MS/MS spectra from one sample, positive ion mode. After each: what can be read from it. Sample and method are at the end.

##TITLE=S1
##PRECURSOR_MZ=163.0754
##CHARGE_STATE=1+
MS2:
m/z 53.0395 intensiteit 1
m/z 85.0290 intensiteit 1
m/z 91.0547 intensiteit 1
m/z 95.0498 intensiteit 1
m/z 105.0340 intensiteit 100 (C7H5O+ (C3H6O lost))
m/z 106.0373 intensiteit 13
m/z 163.0754 intensiteit 20 (C10H11O2+ (precursor))
Assignment: Composition C10H11O2+; not identified further. Possibly formed in the source. Estimated probability 1.00. Observed at 23.1 min.

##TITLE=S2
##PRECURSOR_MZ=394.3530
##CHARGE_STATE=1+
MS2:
m/z 57.0707 intensiteit 25 (C4H9+)
m/z 69.0705 intensiteit 3
m/z 71.0863 intensiteit 22 (C5H11+)
m/z 80.9487 intensiteit 2
m/z 83.0860 intensiteit 2
m/z 85.1019 intensiteit 14 (C6H13+)
m/z 89.0603 intensiteit 100
m/z 90.0637 intensiteit 2
m/z 95.0860 intensiteit 8 (C7H11+)
m/z 97.1019 intensiteit 2
m/z 107.0704 intensiteit 3
m/z 109.1017 intensiteit 2
m/z 130.0862 intensiteit 2
m/z 133.0864 intensiteit 29
m/z 151.0961 intensiteit 2
m/z 177.1123 intensiteit 7
m/z 191.7736 intensiteit 2
m/z 195.1229 intensiteit 44 (C8H19O5+ (C13H29N lost))
m/z 196.1261 intensiteit 8
m/z 264.2585 intensiteit 2
m/z 349.2353 intensiteit 7
m/z 358.7237 intensiteit 2
m/z 377.3269 intensiteit 94 (C21H45O5+ (NH3 lost))
m/z 378.3295 intensiteit 35
Assignment: C21H48NO5+; most likely C21H44O5 as [M+NH4]+. No structure assigned. Class: Organooxygen compounds. Estimated probability 0.97. Observed at 23.2 min.
Chance of each structure for C21H44O5 [M+NH4]+: 2-[2-[2-(2-tridecoxyethoxy)ethoxy]ethoxy]ethanol, CCCCCCCCCCCCCOCCOCCOCCOCCO 30%; 2-[2-[2-[2-(11-methyldodecoxy)ethoxy]ethoxy]ethoxy]ethanol, CC(C)CCCCCCCCCCOCCOCCOCCOCCO 5%; none of these 65%

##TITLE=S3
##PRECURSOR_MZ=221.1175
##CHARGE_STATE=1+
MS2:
m/z 55.0187 intensiteit 6 (C3H3O+ (C10H14O2 lost))
m/z 57.0707 intensiteit 19 (C4H9+ (C9H8O3 lost))
m/z 58.0660 intensiteit 19
m/z 71.0498 intensiteit 8 (C4H7O+ (C9H10O2 lost))
m/z 81.0702 intensiteit 4
m/z 91.0548 intensiteit 13 (C7H7+ (C6H10O3 lost))
m/z 105.0703 intensiteit 6 (C8H9+ (C5H8O3 lost))
m/z 118.0415 intensiteit 4
m/z 119.0495 intensiteit 25 (C8H7O+ (C5H10O2 lost))
m/z 119.0854 intensiteit 4
m/z 121.0648 intensiteit 5 (C8H9O+ (C5H8O2 lost))
m/z 133.1018 intensiteit 10 (C10H13+ (C3H4O3 lost))
m/z 135.0442 intensiteit 12 (C8H7O2+ (C5H10O lost))
m/z 137.0599 intensiteit 25 (C8H9O2+ (C5H8O lost))
m/z 161.0963 intensiteit 100 (C11H13O+ (C2H4O2 lost))
m/z 162.0999 intensiteit 18
m/z 163.0386 intensiteit 5
m/z 165.0549 intensiteit 79 (C9H9O3+ (C4H8 lost))
m/z 166.0582 intensiteit 13
m/z 175.1120 intensiteit 22 (C12H15O+ (CH2O2 lost))
m/z 176.1145 intensiteit 4
m/z 178.1231 intensiteit 17
m/z 179.1069 intensiteit 77 (C11H15O2+ (C2H2O lost))
m/z 180.1103 intensiteit 14
m/z 193.1216 intensiteit 4
m/z 203.1066 intensiteit 24 (C13H15O2+ (H2O lost))
m/z 204.1097 intensiteit 6
m/z 221.1168 intensiteit 91 (C13H17O3+ (precursor))
Assignment: Composition C13H17O3+; not identified further. Estimated probability 1.00. Observed at 23.0 min.

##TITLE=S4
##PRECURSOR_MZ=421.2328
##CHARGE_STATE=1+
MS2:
m/z 89.0602 intensiteit 1 (C4H9O2+)
m/z 141.0888 intensiteit 2 (C6H14NaO2+)
m/z 146.9820 intensiteit 20 (C2H5NaO4P+)
m/z 203.0444 intensiteit 3 (C6H13NaO4P+)
m/z 221.0553 intensiteit 7 (C6H15NaO5P+)
m/z 321.1442 intensiteit 11 (C12H27NaO6P+ (C6H12O lost))
m/z 322.1480 intensiteit 1
m/z 421.2333 intensiteit 100 (C18H39NaO7P+ (precursor))
Assignment: C18H39NaO7P+; most likely C18H39O7P as [M+Na]+. No structure assigned. Class: Organic phosphoric acids and derivatives. Estimated probability 1.00. Observed at 23.2 min.
Chance of each structure for C18H39O7P [M+Na]+: Tri(butoxyethyl)phosphate, CCCCOCCOP(=O)(OCCOCCCC)OCCOCCCC 17%; none of these 83%

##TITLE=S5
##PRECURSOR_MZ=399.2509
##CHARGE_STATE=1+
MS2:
m/z 53.0029 intensiteit 3
m/z 55.0551 intensiteit 21 (C4H7+)
m/z 57.0707 intensiteit 65 (C4H9+)
m/z 58.0739 intensiteit 2
m/z 59.0500 intensiteit 5 (C3H7O+)
m/z 73.0293 intensiteit 5
m/z 83.0862 intensiteit 22 (C6H11+)
m/z 88.0760 intensiteit 3
m/z 89.0603 intensiteit 3 (C4H9O2+)
m/z 98.9848 intensiteit 22 (H4O4P+)
m/z 101.0967 intensiteit 31 (C6H13O+)
m/z 102.0997 intensiteit 1
m/z 121.0651 intensiteit 1
m/z 125.0004 intensiteit 6 (C2H6O4P+)
m/z 133.0857 intensiteit 1
m/z 143.0109 intensiteit 8 (C2H8O5P+)
m/z 199.0733 intensiteit 80 (C6H16O5P+)
m/z 200.0769 intensiteit 4
m/z 225.0889 intensiteit 2 (C8H18O5P+ (C10H22O2 lost))
m/z 243.1000 intensiteit 2 (C8H20O6P+ (C10H20O lost))
m/z 271.1539 intensiteit 5
m/z 296.2947 intensiteit 4
m/z 299.1623 intensiteit 100 (C12H28O6P+ (C6H12O lost))
m/z 300.1663 intensiteit 13
m/z 338.3432 intensiteit 1
m/z 383.2811 intensiteit 1
m/z 399.2514 intensiteit 62 (C18H40O7P+ (precursor))
Assignment: Putatively Tri(butoxyethyl)phosphate (C18H39O7P, [M+H]+): CCCCOCCOP(=O)(OCCOCCCC)OCCOCCCC. (Organic acids and derivatives > Organic phosphoric acids and derivatives). Observed at 23.1 min.

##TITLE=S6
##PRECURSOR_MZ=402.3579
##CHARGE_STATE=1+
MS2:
m/z 57.0708 intensiteit 8 (C4H9+)
m/z 67.0550 intensiteit 2
m/z 69.0707 intensiteit 3
m/z 71.0863 intensiteit 7 (C5H11+)
m/z 73.0293 intensiteit 2
m/z 81.0705 intensiteit 3
m/z 83.0861 intensiteit 3
m/z 85.1018 intensiteit 4 (C6H13+)
m/z 95.0861 intensiteit 3
m/z 97.1018 intensiteit 2
m/z 109.1017 intensiteit 2
m/z 283.2636 intensiteit 100 (C18H35O2+ (C5H13NO2 lost))
m/z 284.2670 intensiteit 24
m/z 402.3585 intensiteit 60 (C23H48NO4+ (precursor))
Assignment: Composition C23H48NO4+; not identified further. Estimated probability 0.99. Observed at 23.2 min.
Chance of each structure for C23H48NO4 [M]+: 2-hexadecanoyloxyethyl-bis(2-hydroxyethyl)-methylazanium, CCCCCCCCCCCCCCCC(=O)OCC[N+](C)(CCO)CCO 37%; none of these 63%

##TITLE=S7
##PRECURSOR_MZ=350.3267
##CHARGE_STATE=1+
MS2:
m/z 57.0707 intensiteit 25 (C4H9+)
m/z 61.9400 intensiteit 2
m/z 67.0549 intensiteit 2
m/z 69.0705 intensiteit 5 (C5H9+)
m/z 71.0863 intensiteit 29 (C5H11+)
m/z 81.0704 intensiteit 7 (C6H9+)
m/z 83.0865 intensiteit 2
m/z 85.1018 intensiteit 25 (C6H13+)
m/z 89.0603 intensiteit 100
m/z 90.0552 intensiteit 3
m/z 93.0703 intensiteit 2
m/z 95.0861 intensiteit 3
m/z 97.1016 intensiteit 2
m/z 102.0000 intensiteit 2
m/z 107.0706 intensiteit 4 (C4H11O3+)
m/z 107.0856 intensiteit 2
m/z 109.1016 intensiteit 3
m/z 111.1177 intensiteit 2
m/z 133.0861 intensiteit 22
m/z 135.1165 intensiteit 2
m/z 151.0968 intensiteit 69 (C6H15O4+ (C13H29N lost))
m/z 152.1001 intensiteit 3
m/z 215.9780 intensiteit 2
m/z 277.2141 intensiteit 3
m/z 291.2291 intensiteit 3
m/z 333.2415 intensiteit 3
m/z 333.3010 intensiteit 86 (C19H41O4+ (NH3 lost))
m/z 334.3038 intensiteit 23
Assignment: C19H44NO4+; most likely C19H40O4 as [M+NH4]+. No structure assigned. Class: Organooxygen compounds. Estimated probability 0.96. Observed at 23.1 min.
Chance of each structure for C19H40O4 [M+NH4]+: 2-[2-(2-tridecoxyethoxy)ethoxy]ethanol, CCCCCCCCCCCCCOCCOCCOCCO 56%; 2-[2-[2-(11-methyldodecoxy)ethoxy]ethoxy]ethanol, CC(C)CCCCCCCCCCOCCOCCOCCO 7%; none of these 37%

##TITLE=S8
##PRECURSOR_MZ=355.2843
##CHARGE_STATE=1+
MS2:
m/z 57.0341 intensiteit 18 (C3H5O+)
m/z 57.0706 intensiteit 19 (C4H9+)
m/z 67.0549 intensiteit 26 (C5H7+)
m/z 69.0706 intensiteit 41 (C5H9+)
m/z 71.0499 intensiteit 17 (C4H7O+)
m/z 71.0863 intensiteit 14 (C5H11+)
m/z 73.0291 intensiteit 74 (C3H5O2+)
m/z 81.0704 intensiteit 21 (C6H9+)
m/z 83.0863 intensiteit 28 (C6H11+)
m/z 85.0652 intensiteit 15 (C5H9O+)
m/z 88.0761 intensiteit 7
m/z 89.0602 intensiteit 20
m/z 93.0705 intensiteit 7 (C7H9+)
m/z 95.0862 intensiteit 49 (C7H11+)
m/z 97.1019 intensiteit 26 (C7H13+)
m/z 103.0758 intensiteit 6 (C5H11O2+)
m/z 107.0858 intensiteit 14 (C8H11+)
m/z 109.1015 intensiteit 23 (C8H13+)
m/z 111.1171 intensiteit 6 (C8H15+)
m/z 121.1017 intensiteit 8 (C9H13+)
m/z 227.1284 intensiteit 6 (C12H19O4+ (C9H20 lost))
m/z 263.2362 intensiteit 7
m/z 283.1759 intensiteit 19
m/z 299.2587 intensiteit 20 (C18H35O3+ (C3H4O lost))
m/z 311.1694 intensiteit 18
m/z 315.1909 intensiteit 40
m/z 339.2532 intensiteit 7
m/z 355.2860 intensiteit 100 (C21H39O4+ (precursor))
Assignment: Ion formula probably C21H39O4+. Estimated probability 0.77. Observed at 23.3 min.

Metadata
Sample origin: Cyrtopodium glutiniferum
Mass spectrometer: Q Exactive Plus
Preparation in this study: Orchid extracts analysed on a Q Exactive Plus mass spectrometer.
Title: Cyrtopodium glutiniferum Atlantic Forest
